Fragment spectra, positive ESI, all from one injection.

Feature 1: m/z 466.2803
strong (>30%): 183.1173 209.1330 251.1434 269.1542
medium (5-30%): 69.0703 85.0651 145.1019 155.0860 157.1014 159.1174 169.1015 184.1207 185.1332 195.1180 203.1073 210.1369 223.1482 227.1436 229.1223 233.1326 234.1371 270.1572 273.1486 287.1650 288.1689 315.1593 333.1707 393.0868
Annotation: Likely formula C25H36O7 ([M+NH4]+, ion C25H40NO7+). tR 4.4 min.
Chance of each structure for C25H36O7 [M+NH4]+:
  CCC(C)(C)C(=O)OC1CC(C(=O)O)C=C2C=CC(C)C(CCC3CC(O)CC(=O)O3)C21 (0.26)
  CCC(C)(C)C(=O)OC1(C(=O)O)CC=CC2=CCC(C)C(CCC3CC(O)CC(=O)O3)C21 (0.04)
  not listed (0.70)
Annotated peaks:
  69.0703 = C5H9+
  85.0651 = C5H9O+
  145.1019 = C11H13+
  155.0860 = C12H11+
  157.1014 = C12H13+
  159.1174 = C12H15+
  169.1015 = C13H13+
  183.1173 = C14H15+
  185.1332 = C14H17+
  195.1180 = C15H15+
  203.1073 = C13H15O2+
  209.1330 = C16H17+
  223.1482 = C17H19+
  227.1436 = C16H19O+
  229.1223 = C15H17O2+
  233.1326 = C18H17+
  251.1434 = C18H19O+
  273.1486 = C17H21O3+
  287.1650 = C18H23O3+
  333.1707 = C19H25O5+

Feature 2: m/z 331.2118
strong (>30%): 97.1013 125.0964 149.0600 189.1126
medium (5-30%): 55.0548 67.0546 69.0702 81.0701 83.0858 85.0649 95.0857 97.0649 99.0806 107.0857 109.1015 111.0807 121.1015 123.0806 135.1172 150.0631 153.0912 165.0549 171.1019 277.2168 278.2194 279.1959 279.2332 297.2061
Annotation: Likely formula C17H30O6 ([M+H]+, ion C17H31O6+). tR 4.4 min.
Annotated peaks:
  55.0548 = C4H7+
  67.0546 = C5H7+
  69.0702 = C5H9+
  81.0701 = C6H9+
  83.0858 = C6H11+
  85.0649 = C5H9O+
  95.0857 = C7H11+
  97.0649 = C6H9O+
  97.1013 = C7H13+
  99.0806 = C6H11O+
  107.0857 = C8H11+
  109.1015 = C8H13+
  111.0807 = C7H11O+
  121.1015 = C9H13+
  123.0806 = C8H11O+
  125.0964 = C8H13O+
  135.1172 = C10H15+
  149.0600 = C9H9O2+
  153.0912 = C9H13O2+
  165.0549 = C9H9O3+
  171.1019 = C9H15O3+
  189.1126 = C9H17O4+

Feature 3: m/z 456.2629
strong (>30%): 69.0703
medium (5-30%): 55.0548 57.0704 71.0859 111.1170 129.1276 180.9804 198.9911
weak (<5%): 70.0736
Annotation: Likely formula C20H38O8S ([M+NH4]+, ion C20H42NO8S+). tR 4.5 min.
Annotated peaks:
  55.0548 = C4H7+
  57.0704 = C4H9+
  69.0703 = C5H9+
  71.0859 = C5H11+
  111.1170 = C8H15+
  129.1276 = C8H17O+
  180.9804 = C4H5O6S+
  198.9911 = C4H7O7S+

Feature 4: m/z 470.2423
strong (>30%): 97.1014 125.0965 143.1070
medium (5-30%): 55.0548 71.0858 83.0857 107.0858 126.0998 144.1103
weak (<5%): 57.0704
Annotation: Likely formula C20H36O9S ([M+NH4]+, ion C20H40NO9S+). tR 4.5 min.
Annotated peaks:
  55.0548 = C4H7+
  57.0704 = C4H9+
  71.0858 = C5H11+
  83.0857 = C6H11+
  97.1014 = C7H13+
  107.0858 = C8H11+
  125.0965 = C8H13O+
  143.1070 = C8H15O2+

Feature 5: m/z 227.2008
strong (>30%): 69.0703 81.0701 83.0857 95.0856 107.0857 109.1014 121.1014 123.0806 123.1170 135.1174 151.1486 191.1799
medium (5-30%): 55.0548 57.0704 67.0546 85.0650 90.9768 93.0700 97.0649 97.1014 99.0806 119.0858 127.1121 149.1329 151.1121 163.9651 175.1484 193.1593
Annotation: Likely formula C14H26O2 ([M+H]+, ion C14H27O2+). tR 5.0 min.
Annotated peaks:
  55.0548 = C4H7+
  57.0704 = C4H9+
  67.0546 = C5H7+
  69.0703 = C5H9+
  81.0701 = C6H9+
  83.0857 = C6H11+
  85.0650 = C5H9O+
  93.0700 = C7H9+
  95.0856 = C7H11+
  97.0649 = C6H9O+
  97.1014 = C7H13+
  99.0806 = C6H11O+
  107.0857 = C8H11+
  109.1014 = C8H13+
  119.0858 = C9H11+
  121.1014 = C9H13+
  123.0806 = C8H11O+
  123.1170 = C9H15+
  127.1121 = C8H15O+
  149.1329 = C11H17+ loss of C3H10O2
  151.1486 = C11H19+ loss of C3H8O2
  175.1484 = C13H19+ loss of CH8O2
  191.1799 = C14H23+ loss of 2 H2O
  193.1593 = C13H21O+ loss of CH6O

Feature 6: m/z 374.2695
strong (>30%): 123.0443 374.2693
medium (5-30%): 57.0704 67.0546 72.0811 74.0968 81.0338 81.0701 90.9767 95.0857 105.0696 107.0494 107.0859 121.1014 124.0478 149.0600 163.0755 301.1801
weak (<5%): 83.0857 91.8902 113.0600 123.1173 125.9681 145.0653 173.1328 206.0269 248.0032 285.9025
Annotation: Likely formula C23H35NO3 ([M+H]+, ion C23H36NO3+). tR 5.3 min.
Chance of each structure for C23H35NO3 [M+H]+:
  CC(C)CNC(=O)C=CC=CCCCCCCCCc1ccc(O)c(O)c1 (in silico) (0.20)
  not listed (0.80)
Annotated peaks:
  57.0704 = C4H9+
  67.0546 = C5H7+
  72.0811 = C4H10N+
  74.0968 = C4H12N+
  81.0338 = C5H5O+
  81.0701 = C6H9+
  83.0857 = C6H11+
  95.0857 = C7H11+
  105.0696 = C8H9+
  107.0494 = C7H7O+
  107.0859 = C8H11+
  113.0600 = C6H9O2+
  121.1014 = C9H13+
  123.0443 = C7H7O2+
  123.1173 = C9H15+
  145.0653 = C10H9O+
  149.0600 = C9H9O2+
  163.0755 = C10H11O2+
  173.1328 = C13H17+
  301.1801 = C19H25O3+ loss of C4H11N
  374.2693 = C23H36NO3+ precursor

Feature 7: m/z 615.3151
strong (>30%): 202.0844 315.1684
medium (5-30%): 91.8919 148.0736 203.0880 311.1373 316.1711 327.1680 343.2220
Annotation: Likely formula C33H44N4O6 ([M+Na]+, ion C33H44N4NaO6+). tR 5.7 min.
Chance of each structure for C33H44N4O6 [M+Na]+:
  C=CC1=C(C)C(Cc2[nH]c(CC3=C(CCC(=O)O)C(C)C(=CC4NC(=O)C(C)C4CC)N3)c(CCC(=O)O)c2C)NC1=O (0.14)
  not listed (0.86)
Annotated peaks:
  148.0736 = C7H11NNaO+
  202.0844 = C10H13NNaO2+
  311.1373 = C16H20N2NaO3+
  315.1684 = C16H24N2NaO3+

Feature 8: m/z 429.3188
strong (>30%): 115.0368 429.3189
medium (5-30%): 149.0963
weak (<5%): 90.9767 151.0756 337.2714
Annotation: Likely formula C22H46O6 ([M+Na]+, ion C22H46NaO6+). tR 5.8 min.
Annotated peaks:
  115.0368 = C3H8NaO3+
  149.0963 = C10H13O+
  151.0756 = C9H11O2+
  337.2714 = C19H38NaO3+ loss of C3H8O3
  429.3189 = C22H46NaO6+ precursor

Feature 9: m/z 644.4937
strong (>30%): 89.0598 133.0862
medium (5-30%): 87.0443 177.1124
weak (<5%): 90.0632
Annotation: Level 3: related to the [M+NH4]+ ion of Polidocanol, CCCCCCCCCCCCOCCOCCOCCOCCOCCOCCOCCOCCOCCO, with +C2H4O (+44.0262 Da). Likely C32H66O11, observed as [M+NH4]+. The link is tentative. tR 5.9 min.
Annotated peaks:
  87.0443 = C4H7O2+
  89.0598 = C4H9O2+
  133.0862 = C6H13O3+
  177.1124 = C8H17O4+

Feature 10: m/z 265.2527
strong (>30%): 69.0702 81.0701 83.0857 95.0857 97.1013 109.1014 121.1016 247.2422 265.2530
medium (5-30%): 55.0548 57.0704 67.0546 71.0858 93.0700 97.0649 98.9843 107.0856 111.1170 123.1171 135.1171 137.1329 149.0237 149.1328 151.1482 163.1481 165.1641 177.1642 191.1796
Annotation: Composition C18H33O+; not identified further. tR 6.0 min.
Annotated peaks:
  55.0548 = C4H7+
  57.0704 = C4H9+
  67.0546 = C5H7+
  69.0702 = C5H9+
  71.0858 = C5H11+
  81.0701 = C6H9+
  83.0857 = C6H11+
  93.0700 = C7H9+
  95.0857 = C7H11+
  97.0649 = C6H9O+
  97.1013 = C7H13+
  107.0856 = C8H11+
  109.1014 = C8H13+
  111.1170 = C8H15+
  121.1016 = C9H13+
  123.1171 = C9H15+
  135.1171 = C10H15+
  137.1329 = C10H17+
  149.1328 = C11H17+
  151.1482 = C11H19+
  163.1481 = C12H19+
  165.1641 = C12H21+
  177.1642 = C13H21+ loss of C5H12O
  191.1796 = C14H23+ loss of C4H10O
  247.2422 = C18H31+ loss of H2O
  265.2530 = C18H33O+ precursor

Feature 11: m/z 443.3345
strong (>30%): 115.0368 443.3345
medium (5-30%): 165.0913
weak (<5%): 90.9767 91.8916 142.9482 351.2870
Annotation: Likely formula C23H48O6 ([M+Na]+, ion C23H48NaO6+). This ion alone may not settle the call. tR 6.1 min.
Annotated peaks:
  115.0368 = C3H8NaO3+
  165.0913 = C10H13O2+
  351.2870 = C20H40NaO3+ loss of C3H8O3
  443.3345 = C23H48NaO6+ precursor

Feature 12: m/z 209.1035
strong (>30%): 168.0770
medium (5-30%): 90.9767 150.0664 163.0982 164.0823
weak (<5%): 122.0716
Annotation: Composition C9H13N4O2+; not identified further. tR 7.2 min.
Annotated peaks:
  122.0716 = C6H8N3+ loss of C3H5NO2
  150.0664 = C7H8N3O+ loss of C2H5NO
  163.0982 = C8H11N4+ loss of CH2O2
  164.0823 = C8H10N3O+ loss of CH3NO
  168.0770 = C7H10N3O2+ loss of C2H3N

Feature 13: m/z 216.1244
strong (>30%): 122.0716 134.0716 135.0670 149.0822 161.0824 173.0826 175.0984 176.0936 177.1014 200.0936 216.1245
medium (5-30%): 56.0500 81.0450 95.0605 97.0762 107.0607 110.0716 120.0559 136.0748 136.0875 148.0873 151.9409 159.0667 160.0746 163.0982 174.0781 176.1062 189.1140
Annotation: Composition C11H14N5+; not identified further. This ion alone may not settle the call. tR 7.6 min.
Annotated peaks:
  56.0500 = C3H6N+
  81.0450 = C4H5N2+
  95.0605 = C5H7N2+
  97.0762 = C5H9N2+
  107.0607 = C6H7N2+
  110.0716 = C5H8N3+
  120.0559 = C6H6N3+ loss of C5H8N2
  122.0716 = C6H8N3+ loss of C5H6N2
  134.0716 = C7H8N3+ loss of C4H6N2
  135.0670 = C6H7N4+ loss of C5H7N
  136.0748 = C6H8N4+•
  136.0875 = C7H10N3+ loss of C4H4N2
  148.0873 = C8H10N3+ loss of C3H4N2
  149.0822 = C7H9N4+ loss of C4H5N
  159.0667 = C8H7N4+ loss of C3H7N
  160.0746 = C8H8N4+•
  161.0824 = C8H9N4+ loss of C3H5N
  163.0982 = C8H11N4+ loss of C3H3N
  173.0826 = C9H9N4+ loss of C2H5N
  174.0781 = C8H8N5+ loss of C3H6
  175.0984 = C9H11N4+ loss of C2H3N
  176.0936 = C8H10N5+ loss of C3H4
  176.1062 = C9H12N4+•
  189.1140 = C10H13N4+ loss of HCN
  200.0936 = C10H10N5+ loss of CH4
  216.1245 = C11H14N5+ precursor

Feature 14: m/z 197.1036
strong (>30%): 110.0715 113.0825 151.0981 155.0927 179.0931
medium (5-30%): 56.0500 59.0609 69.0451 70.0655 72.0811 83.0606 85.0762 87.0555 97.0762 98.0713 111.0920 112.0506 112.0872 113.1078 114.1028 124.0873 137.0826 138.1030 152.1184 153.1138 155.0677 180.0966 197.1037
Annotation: Ion formula probably C8H13N4O2+. tR 8.0 min.
Annotated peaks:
  56.0500 = C3H6N+
  59.0609 = C2H7N2+
  69.0451 = C3H5N2+
  70.0655 = C4H8N+
  72.0811 = C4H10N+
  83.0606 = C4H7N2+
  85.0762 = C4H9N2+
  87.0555 = C3H7N2O+
  97.0762 = C5H9N2+
  98.0713 = C4H8N3+ loss of C4H5NO2
  110.0715 = C5H8N3+ loss of C3H5NO2
  111.0920 = C6H11N2+ loss of C2H2N2O2
  112.0506 = C4H6N3O+ loss of C4H7NO
  112.0872 = C5H10N3+ loss of C3H3NO2
  113.0825 = C4H9N4+ loss of C4H4O2
  113.1078 = C6H13N2+ loss of C2N2O2
  114.1028 = C5H12N3+ loss of C3HNO2
  124.0873 = C6H10N3+ loss of C2H3NO2
  137.0826 = C6H9N4+ loss of C2H4O2
  138.1030 = C7H12N3+ loss of CHNO2
  151.0981 = C7H11N4+ loss of CH2O2
  153.1138 = C7H13N4+ loss of CO2
  155.0927 = C6H11N4O+ loss of C2H2O
  179.0931 = C8H11N4O+ loss of H2O
  197.1037 = C8H13N4O2+ precursor

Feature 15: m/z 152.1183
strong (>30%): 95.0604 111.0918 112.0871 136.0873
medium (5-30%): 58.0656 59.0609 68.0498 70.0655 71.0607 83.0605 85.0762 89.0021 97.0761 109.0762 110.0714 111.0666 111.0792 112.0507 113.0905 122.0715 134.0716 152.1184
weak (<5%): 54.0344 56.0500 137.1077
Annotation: Composition C8H14N3+; not identified further. tR 8.1 min.
Annotated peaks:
  54.0344 = C3H4N+ loss of C5H10N2
  56.0500 = C3H6N+ loss of C5H8N2
  58.0656 = C3H8N+ loss of C5H6N2
  59.0609 = C2H7N2+ loss of C6H7N
  68.0498 = C4H6N+ loss of C4H8N2
  70.0655 = C4H8N+ loss of C4H6N2
  71.0607 = C3H7N2+ loss of C5H7N
  83.0605 = C4H7N2+ loss of C4H7N
  85.0762 = C4H9N2+ loss of C4H5N
  95.0604 = C5H7N2+ loss of C3H7N
  97.0761 = C5H9N2+ loss of C3H5N
  109.0762 = C6H9N2+ loss of C2H5N
  110.0714 = C5H8N3+ loss of C3H6
  111.0918 = C6H11N2+ loss of C2H3N
  112.0871 = C5H10N3+ loss of C3H4
  122.0715 = C6H8N3+ loss of C2H6
  136.0873 = C7H10N3+ loss of CH4
  152.1184 = C8H14N3+ precursor

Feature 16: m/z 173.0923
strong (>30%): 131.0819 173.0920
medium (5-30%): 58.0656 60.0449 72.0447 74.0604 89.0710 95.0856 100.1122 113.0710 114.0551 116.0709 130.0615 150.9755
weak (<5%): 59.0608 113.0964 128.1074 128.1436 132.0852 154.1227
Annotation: Composition C7H13N2O3+; not identified further. tR 8.3 min.
Annotated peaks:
  58.0656 = C3H8N+
  59.0608 = C2H7N2+
  60.0449 = C2H6NO+
  72.0447 = C3H6NO+
  74.0604 = C3H8NO+ loss of C4H5NO2
  89.0710 = C3H9N2O+ loss of C4H4O2
  113.0710 = C5H9N2O+ loss of C2H4O2
  114.0551 = C5H8NO2+ loss of C2H5NO
  116.0709 = C5H10NO2+ loss of C2H3NO
  131.0819 = C5H11N2O2+ loss of C2H2O
  173.0920 = C7H13N2O3+ precursor

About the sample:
Sample origin: Homo sapiens
Acquired on: Q Exactive
Study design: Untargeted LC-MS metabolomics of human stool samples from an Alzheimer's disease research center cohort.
Material: stool
Study: U19 Stanford ADRC Samples
Accession: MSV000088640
